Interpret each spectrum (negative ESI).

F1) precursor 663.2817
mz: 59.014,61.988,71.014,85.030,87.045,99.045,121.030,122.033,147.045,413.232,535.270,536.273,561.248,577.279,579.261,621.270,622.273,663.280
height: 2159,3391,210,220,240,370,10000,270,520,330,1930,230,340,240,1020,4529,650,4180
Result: The ion is C37H43O11-. Confidence 1.00. CE 27.5.
Peak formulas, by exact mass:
- 59.014: C2H3O2-
- 121.030: C7H5O2-
- 147.045: C9H7O2-
- 535.270: C32H39O7- (loss of C5H4O4)
- 579.261: C33H39O9- (loss of C4H4O2)
- 663.280: C37H43O11- (precursor)

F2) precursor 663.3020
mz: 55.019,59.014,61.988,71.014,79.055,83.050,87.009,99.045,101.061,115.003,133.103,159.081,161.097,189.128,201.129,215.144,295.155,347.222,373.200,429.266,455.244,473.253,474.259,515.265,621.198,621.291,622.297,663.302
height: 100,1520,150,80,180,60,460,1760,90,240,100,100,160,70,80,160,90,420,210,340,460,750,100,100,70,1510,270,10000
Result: The ion is C34H47O13-. Confidence 0.93. CE 27.5.
Peak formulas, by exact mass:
- 55.019: C3H3O-
- 59.014: C2H3O2-
- 71.014: C3H3O2-
- 79.055: C6H7-
- 87.009: C3H3O3-
- 99.045: C5H7O2-
- 101.061: C5H9O2-
- 115.003: C4H3O4-
- 133.103: C10H13-
- 159.081: C11H11O-
- 161.097: C11H13O-
- 201.129: C14H17O-
- 215.144: C15H19O-
- 295.155: C16H23O5-
- 429.266: C26H37O5-
- 455.244: C27H35O6-
- 515.265: C29H39O8- (loss of C5H8O5)
- 663.302: C34H47O13- (precursor)

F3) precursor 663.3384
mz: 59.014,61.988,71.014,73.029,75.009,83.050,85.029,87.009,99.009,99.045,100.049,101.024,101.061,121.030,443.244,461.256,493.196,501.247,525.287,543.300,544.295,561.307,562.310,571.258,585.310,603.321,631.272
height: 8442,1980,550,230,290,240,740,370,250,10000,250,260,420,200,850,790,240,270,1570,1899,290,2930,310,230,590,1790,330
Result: The ion is C35H51O12-. Confidence 0.98. CE 27.5.
Peak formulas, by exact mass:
- 59.014: C2H3O2-
- 71.014: C3H3O2-
- 85.029: C4H5O2-
- 99.045: C5H7O2-
- 101.061: C5H9O2-
- 443.244: C26H35O6-
- 461.256: C26H37O7-
- 525.287: C31H41O7- (loss of C4H10O5)
- 561.307: C31H45O9- (loss of C4H6O3)
- 585.310: C33H45O9- (loss of C2H6O3)
- 603.321: C33H47O10- (loss of C2H4O2)

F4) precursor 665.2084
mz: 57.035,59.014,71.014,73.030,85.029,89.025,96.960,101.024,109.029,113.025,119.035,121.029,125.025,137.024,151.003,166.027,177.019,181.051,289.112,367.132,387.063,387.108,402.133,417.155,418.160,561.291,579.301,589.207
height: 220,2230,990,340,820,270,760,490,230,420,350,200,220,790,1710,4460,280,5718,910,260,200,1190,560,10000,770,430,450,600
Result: C31H37O16-; most likely C31H38O16 as [M-H]-. No structure assigned. Class: Lignan glycosides. Confidence 0.95. CE 27.5.
Peak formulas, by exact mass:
- 59.014: C2H3O2-
- 71.014: C3H3O2-
- 85.029: C4H5O2-
- 101.024: C4H5O3-
- 113.025: C5H5O3-
- 137.024: C7H5O3-
- 166.027: C8H6O4-•
- 181.051: C9H9O4-
- 417.155: C22H25O8-
Possible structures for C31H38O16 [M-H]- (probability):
- 16% COc1cc(C2OCC3C(c4cc(OC)c(OC5OC(COC(=O)CC(=O)O)C(O)C(O)C5O)c(OC)c4)OCC23)cc(OC)c1O (in silico)
- 84% none of these

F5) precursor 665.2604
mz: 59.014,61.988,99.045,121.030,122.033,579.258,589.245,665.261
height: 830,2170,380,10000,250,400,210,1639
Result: The ion is C36H41O12-. Class: Prenol lipids. Confidence 0.99. CE 27.5.
Peak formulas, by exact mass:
- 59.014: C2H3O2-
- 121.030: C7H5O2-
- 665.261: C36H41O12- (precursor)

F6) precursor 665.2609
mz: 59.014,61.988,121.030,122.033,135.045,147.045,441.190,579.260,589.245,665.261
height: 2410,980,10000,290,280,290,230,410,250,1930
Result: C36H41O12-; most likely C36H42O12 as [M-H]-. No structure assigned. Class: Prenol lipids. Confidence 0.96. CE 27.5.
Peak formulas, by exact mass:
- 59.014: C2H3O2-
- 121.030: C7H5O2-
- 579.260: C33H39O9- (loss of C3H2O3)
- 665.261: C36H41O12- (precursor)

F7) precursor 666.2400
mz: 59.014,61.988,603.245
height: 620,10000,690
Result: Not annotated. CE 27.5.

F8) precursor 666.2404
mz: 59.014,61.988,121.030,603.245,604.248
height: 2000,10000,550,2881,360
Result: Unassigned. CE 27.5.

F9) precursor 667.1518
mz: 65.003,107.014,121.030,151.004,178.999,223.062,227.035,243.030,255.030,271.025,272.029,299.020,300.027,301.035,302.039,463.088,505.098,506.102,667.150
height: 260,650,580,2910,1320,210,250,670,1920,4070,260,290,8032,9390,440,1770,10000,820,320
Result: C29H31O18-; most likely C29H32O18 as [M-H]-. No structure assigned. Class: Flavonoids. Confidence 0.99. CE 27.5.
Peak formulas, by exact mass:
- 121.030: C7H5O2-
- 243.030: C13H7O5-
- 463.088: C21H19O12-
- 505.098: C23H21O13- (loss of C6H10O5)
- 667.150: C29H31O18- (precursor)

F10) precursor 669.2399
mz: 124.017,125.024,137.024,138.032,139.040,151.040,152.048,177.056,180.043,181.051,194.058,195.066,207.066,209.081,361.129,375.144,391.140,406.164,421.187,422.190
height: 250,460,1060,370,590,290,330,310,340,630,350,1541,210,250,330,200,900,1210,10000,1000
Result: C31H41O16-; most likely C31H42O16 as [M-H]-. No structure assigned. Class: Lignan glycosides. Confidence 0.97. CE 27.5.
Peak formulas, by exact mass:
- 125.024: C6H5O3-
- 137.024: C7H5O3-
- 139.040: C7H7O3-
- 181.051: C9H9O4-
- 195.066: C10H11O4-
- 391.140: C20H23O8-
- 406.164: C21H26O8-•
- 421.187: C22H29O8-

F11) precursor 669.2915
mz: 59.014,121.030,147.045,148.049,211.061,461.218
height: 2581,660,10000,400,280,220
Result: The ion is C36H45O12-. Class: Prenol lipids. Confidence 0.92. CE 27.5.
Peak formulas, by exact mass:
- 59.014: C2H3O2-
- 121.030: C7H5O2-
- 147.045: C9H7O2-

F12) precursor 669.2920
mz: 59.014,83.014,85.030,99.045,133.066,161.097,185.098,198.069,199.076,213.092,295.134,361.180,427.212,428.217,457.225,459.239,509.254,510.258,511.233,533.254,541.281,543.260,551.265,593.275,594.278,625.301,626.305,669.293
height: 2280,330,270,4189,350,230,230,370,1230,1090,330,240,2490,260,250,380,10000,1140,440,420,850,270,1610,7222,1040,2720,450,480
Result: C36H45O12-; most likely C36H46O12 as [M-H]-. No structure assigned. Confidence 0.98. CE 27.5.
Peak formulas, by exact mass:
- 59.014: C2H3O2-
- 99.045: C5H7O2-
- 199.076: C13H11O2-
- 213.092: C14H13O2-
- 509.254: C30H37O7- (loss of C6H8O5)
- 541.281: C31H41O8- (loss of C5H4O4)
- 551.265: C32H39O8- (loss of C4H6O4)
- 593.275: C34H41O9- (loss of C2H4O3)
- 625.301: C35H45O10- (loss of CO2)
- 669.293: C36H45O12- (precursor)

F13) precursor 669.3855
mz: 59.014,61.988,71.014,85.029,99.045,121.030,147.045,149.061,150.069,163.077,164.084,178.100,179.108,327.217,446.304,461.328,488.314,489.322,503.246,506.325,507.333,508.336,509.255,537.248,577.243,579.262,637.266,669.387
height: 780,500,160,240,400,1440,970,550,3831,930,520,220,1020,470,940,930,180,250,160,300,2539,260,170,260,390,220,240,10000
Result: The ion is C35H57O12-. Confidence 0.98. CE 27.5.
Peak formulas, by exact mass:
- 59.014: C2H3O2-
- 71.014: C3H3O2-
- 85.029: C4H5O2-
- 99.045: C5H7O2-
- 121.030: C7H5O2-
- 147.045: C9H7O2-
- 149.061: C9H9O2-
- 150.069: C9H10O2-•
- 163.077: C10H11O2-
- 164.084: C10H12O2-•
- 179.108: C11H15O2-
- 446.304: C27H42O5-•
- 461.328: C28H45O5-
- 507.333: C29H47O7- (loss of C6H10O5)
- 669.387: C35H57O12- (precursor)

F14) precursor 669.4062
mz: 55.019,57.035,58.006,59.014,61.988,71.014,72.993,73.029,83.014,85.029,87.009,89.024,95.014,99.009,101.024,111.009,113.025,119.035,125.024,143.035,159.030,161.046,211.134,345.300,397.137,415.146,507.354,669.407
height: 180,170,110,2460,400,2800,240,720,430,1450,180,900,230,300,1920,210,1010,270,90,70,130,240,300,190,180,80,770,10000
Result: The ion is C32H61O14-. Confidence 0.97. CE 27.5.
Peak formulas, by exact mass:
- 55.019: C3H3O-
- 57.035: C3H5O-
- 59.014: C2H3O2-
- 71.014: C3H3O2-
- 72.993: C2HO3-
- 73.029: C3H5O2-
- 83.014: C4H3O2-
- 85.029: C4H5O2-
- 87.009: C3H3O3-
- 89.024: C3H5O3-
- 95.014: C5H3O2-
- 99.009: C4H3O3-
- 101.024: C4H5O3-
- 111.009: C5H3O3-
- 113.025: C5H5O3-
- 119.035: C4H7O4-
- 159.030: C6H7O5-
- 161.046: C6H9O5-
- 211.134: C12H19O3-
- 397.137: C15H25O12-
- 669.407: C32H61O14- (precursor)

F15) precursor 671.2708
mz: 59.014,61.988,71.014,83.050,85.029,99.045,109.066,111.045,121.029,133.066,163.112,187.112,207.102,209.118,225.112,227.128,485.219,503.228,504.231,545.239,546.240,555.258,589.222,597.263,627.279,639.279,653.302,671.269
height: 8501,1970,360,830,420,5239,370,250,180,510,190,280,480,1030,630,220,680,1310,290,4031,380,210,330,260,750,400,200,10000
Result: The ion is C35H43O13-. Confidence 0.99. CE 27.5.
Peak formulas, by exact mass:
- 59.014: C2H3O2-
- 71.014: C3H3O2-
- 83.050: C5H7O-
- 85.029: C4H5O2-
- 99.045: C5H7O2-
- 109.066: C7H9O-
- 133.066: C9H9O-
- 207.102: C12H15O3-
- 209.118: C12H17O3-
- 485.219: C27H33O8- (loss of C8H10O5)
- 503.228: C27H35O9- (loss of C8H8O4)
- 671.269: C35H43O13- (precursor)

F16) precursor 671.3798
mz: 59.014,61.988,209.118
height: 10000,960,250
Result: The ion is C38H55O10-. Confidence 0.92. CE 27.5.
Peak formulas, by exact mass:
- 59.014: C2H3O2-

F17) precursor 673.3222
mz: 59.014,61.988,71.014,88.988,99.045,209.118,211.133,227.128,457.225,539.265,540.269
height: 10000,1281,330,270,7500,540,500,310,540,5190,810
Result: The ion is C36H49O12-. Confidence 0.97. CE 27.5.
Peak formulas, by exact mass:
- 59.014: C2H3O2-
- 99.045: C5H7O2-
- 209.118: C12H17O3-
- 457.225: C26H33O7-
- 539.265: C31H39O8- (loss of C5H10O4)

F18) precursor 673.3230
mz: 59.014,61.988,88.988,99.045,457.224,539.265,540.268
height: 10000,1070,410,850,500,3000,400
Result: The ion is C36H49O12-. Confidence 0.97. CE 27.5.
Peak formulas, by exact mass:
- 59.014: C2H3O2-
- 88.988: C2HO4-
- 99.045: C5H7O2-
- 457.224: C26H33O7-
- 539.265: C31H39O8- (loss of C5H10O4)

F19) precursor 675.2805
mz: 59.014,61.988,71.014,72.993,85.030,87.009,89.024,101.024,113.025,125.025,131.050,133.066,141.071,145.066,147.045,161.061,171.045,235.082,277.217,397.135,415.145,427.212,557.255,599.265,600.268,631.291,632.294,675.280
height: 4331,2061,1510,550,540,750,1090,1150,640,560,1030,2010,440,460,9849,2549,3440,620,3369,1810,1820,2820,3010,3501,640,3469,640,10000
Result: The ion is C38H43O11-. Class: Prenol lipids. Confidence 0.99. CE 27.5.
Peak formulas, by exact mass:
- 59.014: C2H3O2-
- 71.014: C3H3O2-
- 72.993: C2HO3-
- 85.030: C4H5O2-
- 87.009: C3H3O3-
- 89.024: C3H5O3-
- 101.024: C4H5O3-
- 113.025: C5H5O3-
- 125.025: C6H5O3-
- 131.050: C9H7O-
- 133.066: C9H9O-
- 141.071: C11H9-
- 145.066: C10H9O-
- 147.045: C9H7O2-
- 161.061: C10H9O2-
- 171.045: C11H7O2-
- 235.082: C9H15O7-
- 277.217: C18H29O2-
- 557.255: C34H37O7- (loss of C4H6O4)
- 599.265: C36H39O8- (loss of C2H4O3)
- 631.291: C37H43O9- (loss of CO2)
- 675.280: C38H43O11- (precursor)

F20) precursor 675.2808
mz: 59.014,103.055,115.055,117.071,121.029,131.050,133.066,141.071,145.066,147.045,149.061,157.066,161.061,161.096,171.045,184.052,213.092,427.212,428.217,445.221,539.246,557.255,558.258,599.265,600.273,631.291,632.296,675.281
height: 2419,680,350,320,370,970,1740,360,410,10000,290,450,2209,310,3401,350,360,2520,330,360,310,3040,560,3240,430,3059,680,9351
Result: C38H43O11-; most likely C38H44O11 as [M-H]-. No structure assigned. Class: Prenol lipids. Confidence 0.95. CE 27.5.
Peak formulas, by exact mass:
- 59.014: C2H3O2-
- 103.055: C8H7-
- 131.050: C9H7O-
- 133.066: C9H9O-
- 145.066: C10H9O-
- 147.045: C9H7O2-
- 157.066: C11H9O-
- 161.061: C10H9O2-
- 171.045: C11H7O2-
- 557.255: C34H37O7- (loss of C4H6O4)
- 599.265: C36H39O8- (loss of C2H4O3)
- 631.291: C37H43O9- (loss of CO2)
- 675.281: C38H43O11- (precursor)

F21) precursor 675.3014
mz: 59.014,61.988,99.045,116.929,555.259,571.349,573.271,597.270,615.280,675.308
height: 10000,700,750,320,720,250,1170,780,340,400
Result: The ion is C35H47O13-. Confidence 0.94. CE 27.5.
Peak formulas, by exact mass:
- 59.014: C2H3O2-
- 99.045: C5H7O2-
- 573.271: C31H41O10- (loss of C4H6O3)
- 675.308: C35H47O13- (precursor)

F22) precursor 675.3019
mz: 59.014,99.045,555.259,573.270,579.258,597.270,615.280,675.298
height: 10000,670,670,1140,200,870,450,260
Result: The ion is C35H47O13-. Confidence 0.94. CE 27.5.
Peak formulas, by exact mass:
- 59.014: C2H3O2-
- 99.045: C5H7O2-
- 675.298: C35H47O13- (precursor)

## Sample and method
Study organism: Melia azedarach
Instrument: Q Exactive
Dataset: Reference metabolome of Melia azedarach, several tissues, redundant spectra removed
